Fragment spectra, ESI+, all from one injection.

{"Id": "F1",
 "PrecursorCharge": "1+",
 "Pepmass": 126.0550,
 "ms2": [[52.0215, 1], [53.0389, 4], [55.0545, 3, "C4H7+ (C2HNO2 lost)"], [56.0496, 2, "C3H6N+ (C3H2O2 lost)"], [56.9243, 1], [56.9646, 1], [70.0651, 4], [80.0494, 24, "C5H6N+ (CH2O2 lost)"], [81.0334, 4, "C5H5O+ (CH3NO lost)"], [81.0448, 1], [82.0648, 2], [83.0489, 2], [84.0443, 16, "C4H6NO+ (C2H2O lost)"], [84.0807, 4], [84.9596, 6], [93.9743, 1], [96.0441, 2], [98.0602, 7, "C5H8NO+ (CO lost)"], [102.9699, 1], [108.0443, 100, "C6H6NO+ (H2O lost)"], [109.0287, 2], [126.0549, 88, "precursor"]]}
-> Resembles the [M+H]+ spectrum of 3-Hydroxy-2-pyridone (O=C1CCC=NC1=O, m/z 112.0393); the precursor differs by +CH2. So [M+H]+ of C6H7NO2. Most simply one more CH2 (methylated form or homolog), position undetermined. The formula is firmer than the structure. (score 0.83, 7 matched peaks). RT 98 s.

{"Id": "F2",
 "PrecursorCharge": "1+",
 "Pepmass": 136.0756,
 "ms2": [[53.9392, 4], [55.9346, 7], [65.0384, 4, "C5H5+ (C3H5NO lost)"], [71.9293, 3], [72.9370, 7], [76.9328, 5], [80.0493, 4, "C5H6N+ (C3H4O lost)"], [84.9857, 3], [90.9473, 7], [94.0651, 4, "C6H8N+ (C2H2O lost)"], [105.0698, 12], [118.0649, 36, "C8H8N+ (H2O lost)"], [119.0351, 4], [119.0490, 14, "C8H7O+ (NH3 lost)"], [121.8306, 3], [125.9608, 4], [136.0755, 100, "precursor"]]}
-> The ion is C8H10NO+. RT 97 s.

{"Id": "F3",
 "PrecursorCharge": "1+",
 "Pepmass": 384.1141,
 "ms2": [[53.0679, 2], [55.0181, 2], [57.0337, 3], [65.0711, 2], [109.9407, 2], [118.1503, 2], [120.0808, 3], [136.0619, 14, "C5H6N5+ protonated adenine"], [148.0615, 8, "C6H6N5+"], [162.0772, 34, "C7H8N5+"], [188.0567, 15, "C8H6N5O+ (C6H12O7 lost)"], [192.0517, 16, "C7H6N5O2+ (C7H12O6 lost)"], [206.0672, 7, "C8H8N5O2+ (C6H10O6 lost)"], [234.0620, 11, "C9H8N5O3+ (C5H10O5 lost)"], [252.0723, 100, "C9H10N5O4+ (*n1cnc2c(NC(CC(=O)O)C(=O)O)ncnc21)"], [384.1141, 30, "precursor"]]}
-> Level 2: S-N6-succinyladenosine | C14H17N5O8 | [M+H]+ | O=C(O)CC(Nc1ncnc2c1ncn2C1OC(CO)C(O)C1O)C(=O)O. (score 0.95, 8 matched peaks). RT 96 s.

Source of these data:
Sample origin: Mus musculus
Acquired on: Q Exactive
Study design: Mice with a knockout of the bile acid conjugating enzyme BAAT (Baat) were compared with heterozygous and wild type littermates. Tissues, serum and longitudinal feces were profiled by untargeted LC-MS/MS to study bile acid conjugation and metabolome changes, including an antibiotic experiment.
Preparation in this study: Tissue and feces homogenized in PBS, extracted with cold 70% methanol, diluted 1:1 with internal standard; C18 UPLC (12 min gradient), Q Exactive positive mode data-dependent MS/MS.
Run details: material: ileum; extract: 70% methanol
Project: BAAT knockout mouse metabolome
Tags: Mouse, bile acid, BAAT
Repository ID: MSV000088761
